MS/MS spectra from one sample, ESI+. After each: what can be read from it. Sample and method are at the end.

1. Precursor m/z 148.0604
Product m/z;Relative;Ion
84.0450;100.0;C4H6NO+ (CH2O2 + H2O lost)
85.0483;5.6;
88.0398;3.5;
102.0554;35.4;C4H8NO2+ (CH2O2 lost)
130.0500;37.9;C5H8NO3+ (H2O lost)
148.0604;8.8;precursor
Call: [M+H]+, C5H9NO4, NC(CCC(=O)O)C(=O)O, glutamic acid [level 2]. (Organic acids and derivatives / Carboxylic acids and derivatives). Retention time: 0.4 min.

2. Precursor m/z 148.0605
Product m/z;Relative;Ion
84.0450;100.0;C4H6NO+ (CH2O2 + H2O lost)
85.0483;4.5;
102.0554;32.9;C4H8NO2+ (CH2O2 lost)
107.9509;3.5;
130.0500;37.6;C5H8NO3+ (H2O lost)
130.9666;5.5;
131.0533;3.9;
148.0604;7.9;precursor
Call: Level 2: glutamic acid | C5H9NO4 | [M+H]+ | NC(CCC(=O)O)C(=O)O. (Organic acids and derivatives / Carboxylic acids and derivatives). Retention time: 0.6 min.

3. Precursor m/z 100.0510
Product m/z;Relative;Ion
55.0551;9.7;
56.9656;7.9;
57.0455;17.9;C2H5N2+ (HNCO lost)
59.0612;6.4;
60.0452;13.9;C2H6NO+ (CN2 lost)
61.0405;4.6;
73.0404;100.0;C2H5N2O+ (HCN lost)
83.0246;8.2;C3H3N2O+ (NH3 lost)
88.0047;4.6;
100.0510;63.7;precursor
Call: Likely formula C3H5N3O ([M+H]+, ion C3H6N3O+). Retention time: 0.6 min.
Candidates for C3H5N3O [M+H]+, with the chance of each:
- cyanomethylurea, N#CCNC(N)=O (0.16)
- 5-amino-1H-imidazol-4-ol, Nc1[nH]cnc1O (0.07)
- N=C1OC(=N)C1N (in silico) (0.06)
- 4-amino-1,3-dihydroimidazol-2-one, Nc1c[nH]c(=O)[nH]1 (0.05)
- 2,5-dihydro-1H-1,3,5-triazin-6-one, O=C1NC=NCN1 (0.05)
- none of these (0.61)

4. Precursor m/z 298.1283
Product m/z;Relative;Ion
70.0659;20.5;C4H8N+
120.0811;37.5;C8H10N+
131.0577;14.8;
132.0809;18.3;C9H10N+
198.0915;10.7;C13H12NO+
234.1125;90.8;C13H16NO3+ (CH2O2 + H2O lost)
235.1160;13.4;
262.1075;32.4;C14H16NO4+ (2 H2O lost)
280.1179;100.0;C14H18NO5+ (H2O lost)
281.1218;19.6;
Call: Likely formula C14H19NO6 ([M+H]+, ion C14H20NO6+). Likely class: Carboxylic acids and derivatives. Retention time: 0.7 min.
Candidates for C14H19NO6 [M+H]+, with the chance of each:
- O=C(O)C(Cc1ccccc1)NCC1(O)OCC(O)C1O (0.24)
- O=C(O)C(Cc1ccccc1)NCC(=O)C(O)C(O)CO (0.19)
- none of these (0.57)

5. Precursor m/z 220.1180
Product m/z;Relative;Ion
109.0652;14.6;C7H9O+
121.0651;15.3;C8H9O+ (CH9NO4 lost)
125.0599;14.5;C7H9O2+ (C2H9NO3 lost)
139.0755;18.2;C8H11O2+ (CH7NO3 lost)
143.0705;25.1;C7H11O3+ (C2H7NO2 lost)
149.0598;13.6;C9H9O2+ (H9NO3 lost)
155.1067;20.6;
167.0704;52.3;C9H11O3+ (2 H2O + NH3 lost)
185.0809;100.0;C9H13O4+ (H2O + NH3 lost)
198.9964;11.9;
Call: Likely formula C9H14O5 ([M+NH4]+, ion C9H18NO5+). Retention time: 0.8 min.
Candidates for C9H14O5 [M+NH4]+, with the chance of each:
- 3-hydroxy-4-(6-oxooxan-2-yl)butanoic acid, O=C(O)CC(O)CC1CCCC(=O)O1 (0.04)
- 4-oxononanedioic acid, O=C(O)CCCCC(=O)CCC(=O)O (0.04)
- O=C(O)CCC1CCC(CC(=O)O)O1 (in silico) (0.03)
- none of these (0.89)

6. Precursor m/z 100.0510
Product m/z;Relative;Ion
55.0551;6.6;
56.9656;7.0;
57.0456;17.5;C2H5N2+ (HNCO lost)
59.0612;5.6;
60.0452;10.3;C2H6NO+ (CN2 lost)
72.0451;5.2;
73.0404;100.0;C2H5N2O+ (HCN lost)
83.0246;7.2;C3H3N2O+ (NH3 lost)
88.0049;5.6;
100.0510;63.6;precursor
Call: Likely formula C3H5N3O ([M+H]+, ion C3H6N3O+). Retention time: 0.8 min.
Candidates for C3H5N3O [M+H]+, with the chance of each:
- cyanomethylurea, N#CCNC(N)=O (0.16)
- 5-amino-1H-imidazol-4-ol, Nc1[nH]cnc1O (0.07)
- N=C1OC(=N)C1N (in silico) (0.06)
- 4-amino-1,3-dihydroimidazol-2-one, Nc1c[nH]c(=O)[nH]1 (0.05)
- 2,5-dihydro-1H-1,3,5-triazin-6-one, O=C1NC=NCN1 (0.05)
- none of these (0.61)

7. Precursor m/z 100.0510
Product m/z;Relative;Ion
55.0551;7.5;
56.9656;9.4;
57.0456;16.4;C2H5N2+ (HNCO lost)
59.0612;5.2;
60.0452;11.6;C2H6NO+ (CN2 lost)
72.0451;5.0;
73.0403;100.0;C2H5N2O+ (HCN lost)
83.0246;7.2;C3H3N2O+ (NH3 lost)
88.0049;4.8;
100.0510;71.2;precursor
Call: Likely formula C3H5N3O ([M+H]+, ion C3H6N3O+). Retention time: 1.0 min.
Candidates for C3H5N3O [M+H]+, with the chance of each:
- cyanomethylurea, N#CCNC(N)=O (0.16)
- 5-amino-1H-imidazol-4-ol, Nc1[nH]cnc1O (0.07)
- N=C1OC(=N)C1N (in silico) (0.06)
- 4-amino-1,3-dihydroimidazol-2-one, Nc1c[nH]c(=O)[nH]1 (0.05)
- 2,5-dihydro-1H-1,3,5-triazin-6-one, O=C1NC=NCN1 (0.05)
- none of these (0.61)

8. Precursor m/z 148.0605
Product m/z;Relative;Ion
56.0503;15.0;C3H6N+ (C2H4O4 lost)
84.0450;100.0;C4H6NO+ (CH2O2 + H2O lost)
89.9404;11.5;
97.0081;12.0;
102.0554;33.7;C4H8NO2+ (CH2O2 lost)
107.9508;18.5;
125.9610;10.8;
130.0501;40.0;C5H8NO3+ (H2O lost)
130.9666;32.0;
148.0604;10.5;precursor
Call: glutamic acid, NC(CCC(=O)O)C(=O)O; C5H9NO4, [M+H]+. No standard was run. Likely class: Carboxylic acids and derivatives. Retention time: 1.2 min.
Candidates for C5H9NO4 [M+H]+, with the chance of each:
- glutamic acid, NC(CCC(=O)O)C(=O)O (0.93)
- none of these (0.07)

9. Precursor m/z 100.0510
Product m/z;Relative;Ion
55.0551;6.3;
56.0140;4.5;C2H2NO+ (CH4N2 lost)
56.9656;6.7;
57.0456;19.5;C2H5N2+ (HNCO lost)
59.0612;5.6;
60.0452;9.8;C2H6NO+ (CN2 lost)
72.0451;4.5;
73.0404;100.0;C2H5N2O+ (HCN lost)
83.0246;6.6;C3H3N2O+ (NH3 lost)
100.0510;59.5;precursor
Call: Likely formula C3H5N3O ([M+H]+, ion C3H6N3O+). Retention time: 1.2 min.
Candidates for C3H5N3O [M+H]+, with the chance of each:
- cyanomethylurea, N#CCNC(N)=O (0.16)
- 5-amino-1H-imidazol-4-ol, Nc1[nH]cnc1O (0.07)
- N=C1OC(=N)C1N (in silico) (0.06)
- 4-amino-1,3-dihydroimidazol-2-one, Nc1c[nH]c(=O)[nH]1 (0.05)
- 2,5-dihydro-1H-1,3,5-triazin-6-one, O=C1NC=NCN1 (0.05)
- none of these (0.61)

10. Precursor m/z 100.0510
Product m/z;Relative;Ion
55.0551;5.9;
56.9656;6.4;
57.0455;16.6;C2H5N2+ (HNCO lost)
59.0612;5.1;
60.0452;10.6;C2H6NO+ (CN2 lost)
72.0451;4.6;
73.0403;100.0;C2H5N2O+ (HCN lost)
77.0135;4.6;
83.0246;7.7;C3H3N2O+ (NH3 lost)
100.0510;58.2;precursor
Call: Likely formula C3H5N3O ([M+H]+, ion C3H6N3O+). Retention time: 1.6 min.
Candidates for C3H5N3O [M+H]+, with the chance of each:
- cyanomethylurea, N#CCNC(N)=O (0.16)
- 5-amino-1H-imidazol-4-ol, Nc1[nH]cnc1O (0.07)
- N=C1OC(=N)C1N (in silico) (0.06)
- 4-amino-1,3-dihydroimidazol-2-one, Nc1c[nH]c(=O)[nH]1 (0.05)
- 2,5-dihydro-1H-1,3,5-triazin-6-one, O=C1NC=NCN1 (0.05)
- none of these (0.61)

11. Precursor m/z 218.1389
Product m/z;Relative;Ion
99.0445;25.4;C5H7O2+
123.0806;5.2;C8H11O+ (C2H9NO3 lost)
125.0599;3.2;
127.0755;6.0;C7H11O2+ (C3H9NO2 lost)
137.0962;5.6;C9H13O+ (CH7NO3 lost)
141.0911;3.8;
155.1067;11.5;C9H15O2+ (CH5NO2 lost)
165.0911;22.6;C10H13O2+ (2 H2O + NH3 lost)
183.1017;100.0;C10H15O3+ (H2O + NH3 lost)
184.1050;13.1;
Call: Likely formula C10H16O4 ([M+NH4]+, ion C10H20NO4+). Retention time: 1.6 min.
Candidates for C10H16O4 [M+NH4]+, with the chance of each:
- 6,9-dioxo-decanoic acid, CC(=O)CCC(=O)CCCCC(=O)O (0.18)
- none of these (0.82)

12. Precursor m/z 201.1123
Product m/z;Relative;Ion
99.0445;100.0;C5H7O2+
116.9749;28.0;
127.0756;20.7;C7H11O2+ (C3H6O2 lost)
131.9744;30.2;
132.9697;73.5;
155.1067;27.7;C9H15O2+ (CH2O2 lost)
160.9645;43.0;
165.0910;29.0;C10H13O2+ (2 H2O lost)
178.9750;18.3;
183.1017;69.5;C10H15O3+ (H2O lost)
Call: Likely formula C10H16O4 ([M+H]+, ion C10H17O4+). Retention time: 1.6 min.
Candidates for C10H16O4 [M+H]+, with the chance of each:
- 6,9-dioxo-decanoic acid, CC(=O)CCC(=O)CCCCC(=O)O (0.28)
- 4-acetyl-4-hydroxyoctane-2,7-dione, CC(=O)CCC(O)(CC(C)=O)C(C)=O (0.04)
- none of these (0.68)

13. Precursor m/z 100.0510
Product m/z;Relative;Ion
55.0551;4.9;
56.9656;6.7;
57.0456;17.0;C2H5N2+ (HNCO lost)
59.0612;5.1;
60.0452;9.7;C2H6NO+ (CN2 lost)
72.0451;4.4;
73.0404;100.0;C2H5N2O+ (HCN lost)
77.0135;4.6;
83.0246;5.9;C3H3N2O+ (NH3 lost)
100.0510;61.5;precursor
Call: Likely formula C3H5N3O ([M+H]+, ion C3H6N3O+). Retention time: 1.8 min.
Candidates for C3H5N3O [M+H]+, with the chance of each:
- cyanomethylurea, N#CCNC(N)=O (0.16)
- 5-amino-1H-imidazol-4-ol, Nc1[nH]cnc1O (0.07)
- N=C1OC(=N)C1N (in silico) (0.06)
- 4-amino-1,3-dihydroimidazol-2-one, Nc1c[nH]c(=O)[nH]1 (0.05)
- 2,5-dihydro-1H-1,3,5-triazin-6-one, O=C1NC=NCN1 (0.05)
- none of these (0.61)

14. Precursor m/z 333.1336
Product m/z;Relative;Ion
137.0598;100.0;C8H9O2+
138.0631;7.7;
149.0602;10.1;C9H9O2+
167.0703;93.7;C9H11O3+
168.0739;11.5;
226.9006;4.0;
272.0090;3.1;
Call: Composition C18H21O6+; not identified further. Retention time: 1.9 min.

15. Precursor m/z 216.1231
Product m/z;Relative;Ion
93.0703;17.1;C7H9+
111.0808;49.5;C7H11O+
127.1121;16.6;C8H15O+ (C2H3NO3 lost)
139.0755;14.9;C8H11O2+ (C2H7NO2 lost)
144.0809;26.1;
155.1067;15.4;C9H15O2+ (CH3NO2 lost)
176.9721;34.6;
181.0860;28.1;C10H13O3+ (H2O + NH3 lost)
183.1015;45.4;
199.0964;100.0;C10H15O4+ (NH3 lost)
Call: Composition C10H18NO4+; not identified further. Retention time: 2.0 min.

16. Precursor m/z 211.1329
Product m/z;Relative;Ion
71.0499;10.5;C4H7O+
95.0496;54.6;C6H7O+
99.0445;100.0;C5H7O2+
100.0478;7.3;
109.0651;23.3;C7H9O+
133.1013;8.2;C10H13+ (C2H6O3 lost)
135.0805;16.1;C9H11O+ (C3H8O2 lost)
151.1118;11.8;C10H15O+ (C2H4O2 lost)
153.0910;13.4;C9H13O2+ (C3H6O lost)
169.1223;28.3;C10H17O2+ (C2H2O lost)
Call: Composition C12H19O3+; not identified further. Retention time: 2.1 min.

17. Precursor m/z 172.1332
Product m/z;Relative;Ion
67.0550;46.4;C5H7+
83.0861;5.7;C6H11+ (C3H7NO2 lost)
95.0860;6.5;C7H11+ (C2H7NO2 lost)
109.1015;100.0;C8H13+ (CH5NO2 lost)
110.1048;8.5;
119.0858;7.6;C9H11+ (2 H2O + NH3 lost)
130.9665;15.4;
137.0961;5.6;C9H13O+ (H2O + NH3 lost)
148.9771;16.7;
155.1067;21.8;C9H15O2+ (NH3 lost)
Call: Likely formula C9H14O2 ([M+NH4]+, ion C9H18NO2+). Retention time: 2.1 min.

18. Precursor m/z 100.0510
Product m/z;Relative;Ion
55.0550;7.2;
56.9656;10.1;
57.0455;21.5;C2H5N2+ (HNCO lost)
59.0612;15.1;
60.0452;20.2;C2H6NO+ (CN2 lost)
61.0404;5.2;
73.0403;100.0;C2H5N2O+ (HCN lost)
79.0184;4.9;
83.0246;7.2;C3H3N2O+ (NH3 lost)
100.0509;60.9;precursor
Call: Likely formula C3H5N3O ([M+H]+, ion C3H6N3O+). Retention time: 2.1 min.
Candidates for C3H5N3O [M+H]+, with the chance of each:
- cyanomethylurea, N#CCNC(N)=O (0.16)
- 5-amino-1H-imidazol-4-ol, Nc1[nH]cnc1O (0.07)
- N=C1OC(=N)C1N (in silico) (0.06)
- 4-amino-1,3-dihydroimidazol-2-one, Nc1c[nH]c(=O)[nH]1 (0.05)
- 2,5-dihydro-1H-1,3,5-triazin-6-one, O=C1NC=NCN1 (0.05)
- none of these (0.61)

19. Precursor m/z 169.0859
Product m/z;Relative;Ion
79.0549;14.4;C6H7+ (C3H6O3 lost)
81.0705;15.8;C6H9+ (C3H4O3 lost)
95.0861;48.4;C7H11+ (C2H2O3 lost)
105.0703;13.5;C8H9+ (CH2O2 + H2O lost)
123.0807;100.0;C8H11O+ (CH2O2 lost)
124.0840;10.1;
125.0599;12.4;C7H9O2+ (C2H4O lost)
147.0252;9.7;
151.0754;22.5;C9H11O2+ (H2O lost)
169.0860;22.8;precursor
Call: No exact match. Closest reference: Terrein, CCCC1CC(=O)C(=O)C1=O ([M+H]+ 155.0703), shifted by +14.0157 (+CH2). So [M+H]+ of C9H12O3. The formula is firmer than the structure. Retention time: 2.2 min.

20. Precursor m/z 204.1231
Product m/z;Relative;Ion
81.0705;12.3;C6H9+
95.0861;16.8;C7H11+
105.0703;9.3;C8H9+ (CH9NO4 lost)
123.0807;100.0;C8H11O+ (CH7NO3 lost)
141.0910;23.8;C8H13O2+ (CH5NO2 lost)
151.0754;92.1;C9H11O2+ (2 H2O + NH3 lost)
152.0788;10.0;
169.0860;78.9;C9H13O3+ (H2O + NH3 lost)
170.0894;8.8;
187.0966;90.3;C9H15O4+ (NH3 lost)
Call: Composition C9H18NO4+; not identified further. Retention time: 2.2 min.

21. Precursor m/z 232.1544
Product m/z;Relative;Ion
91.8883;4.2;
109.1015;4.4;C8H13+
111.0808;67.0;C7H11O+
139.0754;100.0;C8H11O2+ (C3H11NO2 lost)
157.0860;26.0;C8H13O3+ (C3H9NO lost)
164.9302;5.4;
167.0703;6.6;
179.1067;6.3;C11H15O2+ (2 H2O + NH3 lost)
197.1170;5.0;C11H17O3+ (H2O + NH3 lost)
217.1070;9.0;
Call: Likely formula C11H18O4 ([M+NH4]+, ion C11H22NO4+). Retention time: 2.2 min.
Candidates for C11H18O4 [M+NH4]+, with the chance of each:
- 8-oxo-8-prop-2-enoxyoctanoic acid, C=CCOC(=O)CCCCCCC(=O)O (0.08)
- 1,5-dioxacyclotridecane-6,13-dione, O=C1CCCCCCC(=O)OCCCO1 (0.08)
- 2-methyl-1,4-dioxacyclododecane-5,12-dione, CC1COC(=O)CCCCCCC(=O)O1 (0.05)
- none of these (0.79)

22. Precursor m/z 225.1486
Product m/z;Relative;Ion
81.0705;15.4;C6H9+
85.0290;97.0;C4H5O2+
90.9772;41.2;
107.0860;15.3;C8H11+
109.1014;16.2;C8H13+
121.1015;16.3;C9H13+
123.0806;16.0;C8H11O+
123.1170;100.0;C9H15+
149.0961;20.3;C10H13O+ (C3H8O2 lost)
207.1379;28.7;C13H19O2+ (H2O lost)
Call: Likely formula C13H20O3 ([M+H]+, ion C13H21O3+). Retention time: 2.3 min.

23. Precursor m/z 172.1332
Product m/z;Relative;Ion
67.0549;49.5;C5H7+
81.0705;4.7;C6H9+ (C3H9NO2 lost)
83.0861;5.4;C6H11+ (C3H7NO2 lost)
95.0860;6.5;C7H11+ (C2H7NO2 lost)
109.1015;100.0;C8H13+ (CH5NO2 lost)
110.1048;10.1;
111.0807;3.7;
119.0857;8.4;C9H11+ (2 H2O + NH3 lost)
137.0961;6.2;C9H13O+ (H2O + NH3 lost)
155.1066;21.0;C9H15O2+ (NH3 lost)
Call: Likely formula C9H14O2 ([M+NH4]+, ion C9H18NO2+). Retention time: 2.3 min.

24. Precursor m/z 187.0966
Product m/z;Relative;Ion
79.0549;15.3;C6H7+
81.0705;28.2;C6H9+
95.0860;38.9;C7H11+ (C2H4O4 lost)
105.0703;12.2;C8H9+ (CH6O4 lost)
123.0807;100.0;C8H11O+ (CH2O2 + H2O lost)
124.0840;10.3;
141.0910;19.6;C8H13O2+ (CH2O2 lost)
151.0754;22.8;C9H11O2+ (2 H2O lost)
169.0860;9.1;C9H13O3+ (H2O lost)
170.1176;9.4;
Call: Composition C9H15O4+; not identified further. Retention time: 2.4 min.

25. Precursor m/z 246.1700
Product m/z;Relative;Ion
83.0862;61.0;C6H11+
99.0445;31.3;C5H7O2+
124.0871;90.9;
153.0912;39.1;C9H13O2+ (C3H11NO2 lost)
169.0860;34.8;C9H13O3+ (C3H11NO lost)
175.1118;15.9;C12H15O+ (H9NO3 lost)
183.1017;22.2;C10H15O3+ (C2H9NO lost)
193.1223;32.8;C12H17O2+ (2 H2O + NH3 lost)
211.1329;100.0;C12H19O3+ (H2O + NH3 lost)
229.1071;20.1;
Call: Likely formula C12H20O4 ([M+NH4]+, ion C12H24NO4+). Retention time: 2.5 min.
Candidates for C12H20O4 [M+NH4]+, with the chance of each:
- CC(=O)CCC(=O)CCCCCCC(=O)O (in silico) (0.06)
- 3-(5,6-dihydroxyheptyl)-4-methyl-2H-furan-5-one, CC1=C(CCCCC(O)C(C)O)COC1=O (0.04)
- none of these (0.90)

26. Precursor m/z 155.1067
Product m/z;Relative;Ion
55.0551;12.9;C4H7+
67.0550;100.0;C5H7+ (C4H8O2 lost)
68.0583;6.5;
72.9378;6.2;
81.0705;15.8;C6H9+ (C3H6O2 lost)
83.0862;7.3;C6H11+ (C3H4O2 lost)
91.0549;5.8;C7H7+ (C2H8O2 lost)
95.0861;5.3;C7H11+ (C2H4O2 lost)
109.1016;37.2;C8H13+ (CH2O2 lost)
113.9640;13.0;
Call: Likely formula C9H14O2 ([M+H]+, ion C9H15O2+). Retention time: 2.5 min.

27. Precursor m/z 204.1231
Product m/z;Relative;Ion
84.9602;16.6;
86.0970;100.0;C5H12N+
109.0653;7.4;C7H9O+ (C2H9NO3 lost)
116.9974;8.1;
132.1020;12.7;C6H14NO2+ (C3H4O2 lost)
144.9921;19.3;
158.1176;80.8;C8H16NO2+ (CH2O2 lost)
159.1211;6.0;
163.0028;29.6;
177.9673;8.1;
Call: Composition C9H18NO4+; not identified further. Likely class: Carboxylic acids and derivatives. Retention time: 2.6 min.

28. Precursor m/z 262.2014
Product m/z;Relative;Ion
109.1015;24.3;C8H13+
123.0806;40.3;C8H11O+
127.0755;51.7;C7H11O2+
127.1119;24.5;C8H15O+
133.1013;18.5;C10H13+
151.1117;23.7;C10H15O+
191.1430;18.9;C13H19O+ (H9NO3 lost)
209.1536;100.0;C13H21O2+ (2 H2O + NH3 lost)
210.1571;18.2;
227.1648;18.5;C13H23O3+ (H2O + NH3 lost)
Call: Likely formula C13H24O4 ([M+NH4]+, ion C13H28NO4+). Retention time: 2.6 min.

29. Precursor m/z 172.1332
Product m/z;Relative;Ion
67.0549;45.7;C5H7+
81.0705;4.2;C6H9+ (C3H9NO2 lost)
83.0861;4.9;C6H11+ (C3H7NO2 lost)
95.0860;7.0;C7H11+ (C2H7NO2 lost)
109.1015;100.0;C8H13+ (CH5NO2 lost)
110.1048;9.7;
111.0807;3.6;
119.0857;8.6;C9H11+ (2 H2O + NH3 lost)
137.0961;6.6;C9H13O+ (H2O + NH3 lost)
155.1066;21.7;C9H15O2+ (NH3 lost)
Call: Composition C9H18NO2+; not identified further. Retention time: 2.7 min.

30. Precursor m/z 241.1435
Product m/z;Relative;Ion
71.0499;11.2;C4H7O+
83.0498;3.7;
99.0445;100.0;C5H7O2+
100.0478;5.6;
107.0859;34.0;C8H11+
123.0806;3.2;
125.0963;42.1;C8H13O+
126.0996;3.3;
143.1067;5.9;C8H15O2+ (C5H6O2 lost)
165.0912;4.3;C10H13O2+ (C3H8O2 lost)
Call: Likely formula C13H20O4 ([M+H]+, ion C13H21O4+). Retention time: 2.7 min.
Candidates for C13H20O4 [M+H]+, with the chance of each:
- 6,6-dimethylundecane-2,5,7,10-tetrone, CC(=O)CCC(=O)C(C)(C)C(=O)CCC(C)=O (in silico) (0.13)
- tridecane-2,5,9,12-tetrone, CC(=O)CCC(=O)CCCC(=O)CCC(C)=O (0.08)
- CC12CCC3(OO1)C(C)(C)CCC(=O)C3(C)O2 (0.03)
- none of these (0.76)

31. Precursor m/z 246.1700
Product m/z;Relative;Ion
95.0860;22.4;C7H11+
121.0650;7.4;C8H9O+
123.0807;11.2;C8H11O+
124.0871;55.5;
125.0598;19.5;C7H9O2+
165.1273;13.1;C11H17O+ (CH7NO3 lost)
183.1381;8.3;C11H19O2+ (CH5NO2 lost)
193.1225;44.2;C12H17O2+ (2 H2O + NH3 lost)
211.1329;100.0;C12H19O3+ (H2O + NH3 lost)
212.1363;15.1;
Call: Likely formula C12H20O4 ([M+NH4]+, ion C12H24NO4+). Retention time: 2.7 min.

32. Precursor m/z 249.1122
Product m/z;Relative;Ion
59.0500;18.6;C3H7O+
71.0863;14.1;C5H11+
99.0810;30.2;C6H11O+
105.0339;15.2;C7H5O+
133.1012;17.6;C10H13+
149.0598;83.7;C9H9O2+
159.0804;17.8;C11H11O+ (C3H6O3 lost)
203.0737;43.9;
204.0767;17.0;
249.1120;100.0;precursor
Call: Composition C14H17O4+; not identified further. Retention time: 2.8 min.

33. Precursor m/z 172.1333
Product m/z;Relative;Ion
67.0550;49.5;C5H7+
81.0705;4.7;C6H9+ (C3H9NO2 lost)
83.0862;5.2;C6H11+ (C3H7NO2 lost)
95.0861;6.9;C7H11+ (C2H7NO2 lost)
109.1016;100.0;C8H13+ (CH5NO2 lost)
110.1049;9.7;
111.0808;4.5;C7H11O+ (C2H7NO lost)
119.0858;7.9;C9H11+ (2 H2O + NH3 lost)
137.0962;6.3;C9H13O+ (H2O + NH3 lost)
155.1067;22.4;C9H15O2+ (NH3 lost)
Call: Likely formula C9H14O2 ([M+NH4]+, ion C9H18NO2+). Retention time: 2.8 min.

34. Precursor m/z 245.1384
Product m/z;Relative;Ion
55.0551;21.4;C4H7+
83.0862;25.8;C6H11+
97.1017;91.6;C7H13+
107.0860;24.5;C8H11+
124.0872;33.8;
125.0963;100.0;C8H13O+
171.1017;35.4;C9H15O3+ (C3H6O2 lost)
189.1122;74.4;C9H17O4+ (C3H4O lost)
227.1280;35.0;C12H19O4+ (H2O lost)
245.1385;76.7;precursor
Call: Composition C12H21O5+; not identified further. Retention time: 2.8 min.

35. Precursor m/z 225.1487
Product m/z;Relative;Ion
84.9603;24.0;
90.9772;73.2;
99.0445;26.4;C5H7O2+
137.0962;28.0;C9H13O+ (C4H8O2 lost)
149.0963;20.1;C10H13O+ (C3H8O2 lost)
162.0075;17.0;
163.0027;22.8;
207.1381;100.0;C13H19O2+ (H2O lost)
208.1311;16.8;
208.1417;16.0;
Call: Likely formula C13H20O3 ([M+H]+, ion C13H21O3+). Retention time: 3.0 min.

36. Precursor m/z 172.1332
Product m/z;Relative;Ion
67.0550;49.4;C5H7+
81.0705;5.2;C6H9+ (C3H9NO2 lost)
83.0862;5.1;C6H11+ (C3H7NO2 lost)
95.0860;7.7;C7H11+ (C2H7NO2 lost)
109.1016;100.0;C8H13+ (CH5NO2 lost)
110.1049;10.1;
111.0808;4.7;C7H11O+ (C2H7NO lost)
119.0858;7.3;C9H11+ (2 H2O + NH3 lost)
137.0962;6.2;C9H13O+ (H2O + NH3 lost)
155.1067;21.9;C9H15O2+ (NH3 lost)
Call: Likely formula C9H14O2 ([M+NH4]+, ion C9H18NO2+). Retention time: 3.2 min.

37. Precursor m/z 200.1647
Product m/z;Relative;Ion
67.0550;43.0;C5H7+
71.0499;28.0;C4H7O+
81.0705;100.0;C6H9+
85.0654;58.1;C5H9O+
95.0861;87.1;C7H11+
128.9510;41.9;
131.9744;28.3;
132.9696;40.1;
147.1169;53.2;C11H15+ (2 H2O + NH3 lost)
165.1275;42.4;C11H17O+ (H2O + NH3 lost)
Call: Composition C11H22NO2+; not identified further. Retention time: 3.3 min.

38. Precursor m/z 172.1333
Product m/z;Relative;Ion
67.0550;51.0;C5H7+
81.0705;4.4;C6H9+ (C3H9NO2 lost)
83.0862;4.9;C6H11+ (C3H7NO2 lost)
95.0860;7.3;C7H11+ (C2H7NO2 lost)
109.1016;100.0;C8H13+ (CH5NO2 lost)
110.1049;9.5;
119.0858;7.9;C9H11+ (2 H2O + NH3 lost)
130.9666;4.3;
137.0962;6.6;C9H13O+ (H2O + NH3 lost)
155.1067;20.1;C9H15O2+ (NH3 lost)
Call: Likely formula C9H14O2 ([M+NH4]+, ion C9H18NO2+). Retention time: 3.4 min.

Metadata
Study organism: Homo sapiens
Acquired on: Q Exactive
Study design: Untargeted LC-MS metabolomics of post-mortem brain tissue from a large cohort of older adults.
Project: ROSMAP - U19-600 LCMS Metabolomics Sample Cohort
Keywords: brain
